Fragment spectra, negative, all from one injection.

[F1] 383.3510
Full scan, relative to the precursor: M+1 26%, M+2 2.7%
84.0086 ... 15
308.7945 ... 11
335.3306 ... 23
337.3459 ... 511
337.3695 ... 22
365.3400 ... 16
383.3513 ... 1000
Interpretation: Composition C24H47O3-; not identified further. Class: Fatty Acyls. It comes off at 4.3 min. Energy setting: 35.
Peaks:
383.3513: precursor
337.3459: C23H45O- loss of CH2O2
335.3306: C23H43O- loss of CH4O2

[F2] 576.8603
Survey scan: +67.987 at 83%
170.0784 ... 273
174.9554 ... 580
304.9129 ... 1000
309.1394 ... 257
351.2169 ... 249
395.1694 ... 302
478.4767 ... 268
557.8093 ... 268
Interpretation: No confident match or formula. It comes off at 4.3 min. Energy setting: 35.

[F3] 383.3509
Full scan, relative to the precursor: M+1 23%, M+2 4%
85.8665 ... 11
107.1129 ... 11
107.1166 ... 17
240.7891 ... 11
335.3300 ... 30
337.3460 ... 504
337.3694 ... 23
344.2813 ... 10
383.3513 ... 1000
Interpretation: Composition C24H47O3-; not identified further. It comes off at 4.3 min. Energy setting: 35.
Peaks:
383.3513: precursor
337.3460: C23H45O- loss of CH2O2
335.3300: C23H43O- loss of CH4O2

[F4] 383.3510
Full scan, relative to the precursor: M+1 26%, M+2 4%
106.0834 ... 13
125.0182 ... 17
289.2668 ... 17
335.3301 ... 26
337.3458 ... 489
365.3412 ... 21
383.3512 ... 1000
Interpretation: Composition C24H47O3-; not identified further. Class: Fatty Acyls. It comes off at 4.4 min. Energy setting: 35.
Peaks:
383.3512: precursor
365.3412: C24H45O2- loss of H2O
337.3458: C23H45O- loss of CH2O2
335.3301: C23H43O- loss of CH4O2

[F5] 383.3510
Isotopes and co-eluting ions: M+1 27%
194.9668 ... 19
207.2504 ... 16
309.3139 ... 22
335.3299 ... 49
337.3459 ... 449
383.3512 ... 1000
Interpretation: Composition C24H47O3-; not identified further. Class: Fatty Acyls. It comes off at 4.4 min. Energy setting: 35.
Peaks:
383.3512: precursor
337.3459: C23H45O- loss of CH2O2
335.3299: C23H43O- loss of CH4O2
309.3139: C21H41O- loss of C3H6O2

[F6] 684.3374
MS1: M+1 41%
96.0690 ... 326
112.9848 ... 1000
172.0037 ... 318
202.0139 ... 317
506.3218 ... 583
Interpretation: Unassigned. It comes off at 4.5 min. Energy setting: 35.

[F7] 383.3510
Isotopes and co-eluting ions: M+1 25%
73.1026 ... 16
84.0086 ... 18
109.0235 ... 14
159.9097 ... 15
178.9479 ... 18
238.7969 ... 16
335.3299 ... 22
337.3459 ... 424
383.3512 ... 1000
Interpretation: Composition C24H47O3-; not identified further. Class: Fatty Acyls. It comes off at 4.5 min. Energy setting: 35.
Peaks:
383.3512: precursor
337.3459: C23H45O- loss of CH2O2
335.3299: C23H43O- loss of CH4O2

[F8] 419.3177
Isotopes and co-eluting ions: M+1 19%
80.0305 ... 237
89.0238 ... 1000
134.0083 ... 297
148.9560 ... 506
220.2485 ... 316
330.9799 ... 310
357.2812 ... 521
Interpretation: Not annotated. It comes off at 4.5 min. Energy setting: 35.

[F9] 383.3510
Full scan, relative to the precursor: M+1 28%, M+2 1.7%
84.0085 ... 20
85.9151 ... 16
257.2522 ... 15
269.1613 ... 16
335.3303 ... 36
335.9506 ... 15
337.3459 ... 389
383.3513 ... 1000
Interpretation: Composition C24H47O3-; not identified further. Class: Fatty Acyls. It comes off at 4.5 min. Energy setting: 35.
Peaks:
383.3513: precursor
337.3459: C23H45O- loss of CH2O2
335.3303: C23H43O- loss of CH4O2

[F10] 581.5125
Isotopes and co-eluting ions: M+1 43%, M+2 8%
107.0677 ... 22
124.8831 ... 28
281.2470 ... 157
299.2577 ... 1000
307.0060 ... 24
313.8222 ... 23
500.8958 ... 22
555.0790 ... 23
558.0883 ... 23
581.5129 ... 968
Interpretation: Likely formula C36H70O5 ([M-H]-, ion C36H69O5-). It comes off at 4.5 min. Energy setting: 35.
Candidates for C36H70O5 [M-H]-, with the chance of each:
12-(7-hydroxyoctadecanoyloxy)octadecanoic acid, CCCCCCCCCCCC(O)CCCCCC(=O)OC(CCCCCC)CCCCCCCCCCC(=O)O: 37%
12-(12-hydroxyoctadecanoyloxy)octadecanoic acid, CCCCCCC(O)CCCCCCCCCCC(=O)OC(CCCCCC)CCCCCCCCCCC(=O)O: 22%
2-(12-hydroxyoctadecanoyloxy)octadecanoic acid, CCCCCCCCCCCCCCCCC(OC(=O)CCCCCCCCCCC(O)CCCCCC)C(=O)O: 9%
4-(12-hydroxyoctadecanoyloxy)octadecanoic acid, CCCCCCCCCCCCCCC(CCC(=O)O)OC(=O)CCCCCCCCCCC(O)CCCCCC: 9%
2-(18-hydroxyoctadecanoyloxy)octadecanoic acid, CCCCCCCCCCCCCCCCC(OC(=O)CCCCCCCCCCCCCCCCCO)C(=O)O: 4%
not listed: 19%
Peaks:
581.5129: precursor
299.2577: C18H35O3-
281.2470: C18H33O2-

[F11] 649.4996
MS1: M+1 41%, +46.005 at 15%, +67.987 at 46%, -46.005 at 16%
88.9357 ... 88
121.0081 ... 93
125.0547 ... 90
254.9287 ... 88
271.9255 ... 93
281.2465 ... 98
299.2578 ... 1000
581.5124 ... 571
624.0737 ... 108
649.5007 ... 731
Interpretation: Composition C37H70NaO7-; not identified further. Another ion of the same compound would help confirm this. It comes off at 4.6 min. Energy setting: 35.
Peaks:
649.5007: precursor
299.2578: C18H35O3-

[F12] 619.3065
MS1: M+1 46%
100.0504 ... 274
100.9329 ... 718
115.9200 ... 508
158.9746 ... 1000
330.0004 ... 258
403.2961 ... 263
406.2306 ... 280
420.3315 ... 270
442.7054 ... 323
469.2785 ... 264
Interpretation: Unassigned. It comes off at 4.6 min. Energy setting: 35.

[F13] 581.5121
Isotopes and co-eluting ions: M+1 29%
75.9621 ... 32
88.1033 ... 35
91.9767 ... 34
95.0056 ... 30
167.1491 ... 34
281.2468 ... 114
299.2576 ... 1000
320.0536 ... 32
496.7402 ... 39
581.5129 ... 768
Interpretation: Likely formula C36H70O5 ([M-H]-, ion C36H69O5-). It comes off at 4.7 min. Energy setting: 35.
Candidates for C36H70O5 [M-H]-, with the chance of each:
12-(7-hydroxyoctadecanoyloxy)octadecanoic acid, CCCCCCCCCCCC(O)CCCCCC(=O)OC(CCCCCC)CCCCCCCCCCC(=O)O: 39%
12-(12-hydroxyoctadecanoyloxy)octadecanoic acid, CCCCCCC(O)CCCCCCCCCCC(=O)OC(CCCCCC)CCCCCCCCCCC(=O)O: 21%
4-(12-hydroxyoctadecanoyloxy)octadecanoic acid, CCCCCCCCCCCCCCC(CCC(=O)O)OC(=O)CCCCCCCCCCC(O)CCCCCC: 11%
2-(12-hydroxyoctadecanoyloxy)octadecanoic acid, CCCCCCCCCCCCCCCCC(OC(=O)CCCCCCCCCCC(O)CCCCCC)C(=O)O: 6%
2-(18-hydroxyoctadecanoyloxy)octadecanoic acid, CCCCCCCCCCCCCCCCC(OC(=O)CCCCCCCCCCCCCCCCCO)C(=O)O: 4%
not listed: 19%
Peaks:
581.5129: precursor
299.2576: C18H35O3-
281.2468: C18H33O2-

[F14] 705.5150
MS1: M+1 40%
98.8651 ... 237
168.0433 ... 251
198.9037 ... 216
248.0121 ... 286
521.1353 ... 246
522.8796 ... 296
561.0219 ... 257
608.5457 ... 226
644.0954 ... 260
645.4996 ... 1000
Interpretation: Fragments are those of a sphingomyelin. Mass fits SM 31:1;O2, C36H73N2O6P, as [M+HCOO]-. Sum composition; the individual chains are not resolved. It comes off at 4.7 min. Energy setting: 35.

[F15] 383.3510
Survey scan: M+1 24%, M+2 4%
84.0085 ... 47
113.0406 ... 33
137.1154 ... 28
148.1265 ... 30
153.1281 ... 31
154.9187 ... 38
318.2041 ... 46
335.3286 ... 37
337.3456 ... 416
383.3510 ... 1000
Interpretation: Composition C24H47O3-; not identified further. Class: Fatty Acyls. It comes off at 4.7 min. Energy setting: 35.
Peaks:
383.3510: precursor
337.3456: C23H45O- loss of CH2O2
335.3286: C23H43O- loss of CH4O2
153.1281: C10H17O-

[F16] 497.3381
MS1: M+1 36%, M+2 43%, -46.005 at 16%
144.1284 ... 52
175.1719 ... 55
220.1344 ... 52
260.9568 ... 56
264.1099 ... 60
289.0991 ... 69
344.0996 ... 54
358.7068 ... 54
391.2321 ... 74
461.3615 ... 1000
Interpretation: Composition C29H50ClO4-; not identified further. Another ion of the same compound would help confirm this. It comes off at 4.9 min. Energy setting: 35.
Peaks:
461.3615: C29H49O4- loss of HCl

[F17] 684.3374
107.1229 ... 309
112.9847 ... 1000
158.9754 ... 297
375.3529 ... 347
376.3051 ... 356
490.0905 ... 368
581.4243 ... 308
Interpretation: Unassigned. It comes off at 4.9 min. Energy setting: 35.

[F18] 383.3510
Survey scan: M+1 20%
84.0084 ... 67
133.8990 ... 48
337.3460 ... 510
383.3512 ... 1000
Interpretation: Composition C24H47O3-; not identified further. Class: Fatty Acyls. It comes off at 5.1 min. Energy setting: 35.
Peaks:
383.3512: precursor
337.3460: C23H45O- loss of CH2O2

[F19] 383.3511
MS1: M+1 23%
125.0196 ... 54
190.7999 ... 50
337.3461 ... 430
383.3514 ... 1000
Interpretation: Composition C24H47O3-; not identified further. Class: Fatty Acyls. It comes off at 5.1 min. Energy setting: 35.
Peaks:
383.3514: precursor
337.3461: C23H45O- loss of CH2O2

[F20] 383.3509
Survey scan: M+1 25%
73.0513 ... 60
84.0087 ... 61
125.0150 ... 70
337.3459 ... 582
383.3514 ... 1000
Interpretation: Composition C24H47O3-; not identified further. Class: Fatty Acyls. It comes off at 5.2 min. Energy setting: 35.
Peaks:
383.3514: precursor
337.3459: C23H45O- loss of CH2O2

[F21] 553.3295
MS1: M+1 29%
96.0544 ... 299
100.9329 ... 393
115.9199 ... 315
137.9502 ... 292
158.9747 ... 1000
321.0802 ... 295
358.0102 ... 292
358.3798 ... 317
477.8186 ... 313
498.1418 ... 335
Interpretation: No annotation. It comes off at 5.2 min. Energy setting: 35.

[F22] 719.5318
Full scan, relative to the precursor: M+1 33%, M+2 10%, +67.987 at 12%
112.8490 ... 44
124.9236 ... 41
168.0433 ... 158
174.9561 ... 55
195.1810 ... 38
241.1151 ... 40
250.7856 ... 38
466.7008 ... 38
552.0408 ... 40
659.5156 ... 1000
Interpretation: Level 3: SM 32:1;O2 | C37H75N2O6P | [M+HCOO]-. It comes off at 5.2 min. Energy setting: 35.

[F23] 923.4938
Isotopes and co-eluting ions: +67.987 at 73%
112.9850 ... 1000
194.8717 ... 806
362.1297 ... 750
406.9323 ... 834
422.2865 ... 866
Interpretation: Unassigned. It comes off at 5.4 min. Energy setting: 35.

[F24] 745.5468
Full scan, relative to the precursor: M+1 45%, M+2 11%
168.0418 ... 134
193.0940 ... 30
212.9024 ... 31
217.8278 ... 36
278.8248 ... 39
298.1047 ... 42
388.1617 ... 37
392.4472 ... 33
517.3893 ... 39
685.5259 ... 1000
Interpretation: Level 3: SM 34:2;O2 | C39H77N2O6P | [M+HCOO]-. It comes off at 5.4 min. Energy setting: 35.
Peaks:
685.5259: C38H74N2O6P- loss of C2H4O2
168.0418: C4H11NO4P-

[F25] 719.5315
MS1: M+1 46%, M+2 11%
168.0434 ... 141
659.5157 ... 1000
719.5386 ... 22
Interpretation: Fragments are those of a sphingomyelin. Mass fits SM 32:1;O2, C37H75N2O6P, as [M+HCOO]-. Sum composition; the individual chains are not resolved. It comes off at 5.4 min. Energy setting: 35.

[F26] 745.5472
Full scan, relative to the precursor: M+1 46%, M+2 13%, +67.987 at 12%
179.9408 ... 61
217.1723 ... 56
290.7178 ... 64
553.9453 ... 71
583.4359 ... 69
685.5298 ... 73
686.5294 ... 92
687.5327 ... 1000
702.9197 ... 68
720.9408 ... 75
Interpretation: Likely formula C39H77N2O6P ([M+HCOO]-, ion C40H78N2O8P-). Class: Sphingolipids. It comes off at 5.4 min. Energy setting: 35.
Peaks:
687.5327: C39H76O7P- loss of CH2N2O
685.5298: C38H74N2O6P- loss of C2H4O2

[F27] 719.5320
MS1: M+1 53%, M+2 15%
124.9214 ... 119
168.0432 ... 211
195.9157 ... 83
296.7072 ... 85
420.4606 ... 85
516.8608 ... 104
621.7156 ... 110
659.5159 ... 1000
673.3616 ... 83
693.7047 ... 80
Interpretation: Fragments are those of a sphingomyelin. Mass fits SM 32:1;O2, C37H75N2O6P, as [M+HCOO]-. It comes off at 5.4 min. Energy setting: 35.

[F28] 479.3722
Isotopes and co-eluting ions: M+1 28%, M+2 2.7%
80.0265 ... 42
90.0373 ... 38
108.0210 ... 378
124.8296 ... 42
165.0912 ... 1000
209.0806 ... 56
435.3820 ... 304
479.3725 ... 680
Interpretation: Likely formula C29H52O5 ([M-H]-, ion C29H51O5-). It comes off at 5.5 min. Energy setting: 35.
Peaks:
479.3725: precursor
435.3820: C28H51O3- loss of CO2
209.0806: C11H13O4-
165.0912: C10H13O2-

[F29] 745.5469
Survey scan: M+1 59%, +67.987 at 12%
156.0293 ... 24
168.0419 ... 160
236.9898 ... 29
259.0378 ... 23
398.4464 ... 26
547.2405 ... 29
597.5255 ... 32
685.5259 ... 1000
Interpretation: Lipid: SM 34:2;O2 (C39H77N2O6P, [M+HCOO]-). It comes off at 5.6 min. Energy setting: 35.
Peaks:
685.5259: C38H74N2O6P- loss of C2H4O2
168.0419: C4H11NO4P-

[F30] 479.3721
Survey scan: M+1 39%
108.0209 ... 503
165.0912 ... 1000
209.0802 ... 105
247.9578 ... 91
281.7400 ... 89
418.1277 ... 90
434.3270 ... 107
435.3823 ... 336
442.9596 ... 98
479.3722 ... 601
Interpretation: Likely formula C29H52O5 ([M-H]-, ion C29H51O5-). It comes off at 5.6 min. Energy setting: 35.
Peaks:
479.3722: precursor
435.3823: C28H51O3- loss of CO2
209.0802: C11H13O4-
165.0912: C10H13O2-

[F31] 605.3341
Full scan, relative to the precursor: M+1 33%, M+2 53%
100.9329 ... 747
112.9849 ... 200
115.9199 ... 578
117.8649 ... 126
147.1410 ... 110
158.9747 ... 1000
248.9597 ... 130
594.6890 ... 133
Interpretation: Unassigned. It comes off at 5.6 min. Energy setting: 35.

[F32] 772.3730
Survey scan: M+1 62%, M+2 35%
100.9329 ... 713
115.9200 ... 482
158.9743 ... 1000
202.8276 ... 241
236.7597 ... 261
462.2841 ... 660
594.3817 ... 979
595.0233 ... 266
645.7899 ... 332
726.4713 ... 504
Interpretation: Unknown. It comes off at 5.6 min. Energy setting: 35.

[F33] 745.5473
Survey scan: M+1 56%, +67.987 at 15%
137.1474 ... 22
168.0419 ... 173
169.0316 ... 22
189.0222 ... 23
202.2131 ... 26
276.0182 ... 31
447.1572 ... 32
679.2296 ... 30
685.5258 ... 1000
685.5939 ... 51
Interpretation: [M+HCOO]- of SM 34:2;O2, C39H77N2O6P (rule-based lipid annotation). Sum composition; the individual chains are not resolved. It comes off at 5.6 min. Energy setting: 35.
Peaks:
685.5258: C38H74N2O6P- loss of C2H4O2
168.0419: C4H11NO4P-

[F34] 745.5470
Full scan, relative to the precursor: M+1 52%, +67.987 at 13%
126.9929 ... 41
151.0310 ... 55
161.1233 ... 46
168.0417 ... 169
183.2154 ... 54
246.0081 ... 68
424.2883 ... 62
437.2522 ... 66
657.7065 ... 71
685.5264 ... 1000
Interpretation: Fragments are those of a sphingomyelin. Mass fits SM 34:2;O2, C39H77N2O6P, as [M+HCOO]-. It comes off at 5.7 min. Energy setting: 35.
Peaks:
685.5264: C38H74N2O6P- loss of C2H4O2
168.0417: C4H11NO4P-

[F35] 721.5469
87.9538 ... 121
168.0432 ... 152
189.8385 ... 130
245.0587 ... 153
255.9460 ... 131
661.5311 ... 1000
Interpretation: Fragments are those of a sphingomyelin. Mass fits SM 32:0;O2, C37H77N2O6P, as [M+HCOO]-. Sum composition; the individual chains are not resolved. It comes off at 5.8 min. Energy setting: 35.

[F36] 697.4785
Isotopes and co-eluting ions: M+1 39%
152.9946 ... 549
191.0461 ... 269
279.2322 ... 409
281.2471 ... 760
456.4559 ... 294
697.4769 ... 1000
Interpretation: Lipid: PA 18:1_18:2 (C39H71O8P, [M-H]-). It comes off at 6.0 min. Energy setting: 35.
Peaks:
697.4769: precursor
281.2471: C18H33O2-
279.2322: C18H31O2-
191.0461: C7H12O4P-
152.9946: C3H6O5P-

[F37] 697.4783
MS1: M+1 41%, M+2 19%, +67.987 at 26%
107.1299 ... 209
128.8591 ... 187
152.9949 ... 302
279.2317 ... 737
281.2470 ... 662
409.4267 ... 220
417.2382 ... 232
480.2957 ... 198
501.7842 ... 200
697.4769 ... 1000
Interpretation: Head-group and chain ions give phosphatidic acid: PA 18:1_18:2, C39H71O8P, [M-H]-. Chain lengths come from the fragments; sn-positions and double-bond positions are open. It comes off at 6.1 min. Energy setting: 35.
Peaks:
697.4769: precursor
417.2382: C21H38O6P-
281.2470: C18H33O2-
279.2317: C18H31O2-
152.9949: C3H6O5P-

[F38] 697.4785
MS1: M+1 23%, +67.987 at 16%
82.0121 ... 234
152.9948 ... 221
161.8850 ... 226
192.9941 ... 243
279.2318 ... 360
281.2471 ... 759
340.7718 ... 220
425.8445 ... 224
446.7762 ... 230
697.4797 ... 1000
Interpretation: Fragments are those of a phosphatidic acid. Mass fits PA 18:1_18:2, C39H71O8P, as [M-H]-. It comes off at 6.1 min. Energy setting: 35.
Peaks:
697.4797: precursor
281.2471: C18H33O2-
279.2318: C18H31O2-
152.9948: C3H6O5P-

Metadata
Sample origin: Homo sapiens
Instrument: Obitrap ID-X Tribrid
This injection: time: 790 days post-mortem; clinical group: deceased body donor; material: tibial bone; decomposition stage: Skeletonised; method: HILIC, negative ESI, metabolomics
Data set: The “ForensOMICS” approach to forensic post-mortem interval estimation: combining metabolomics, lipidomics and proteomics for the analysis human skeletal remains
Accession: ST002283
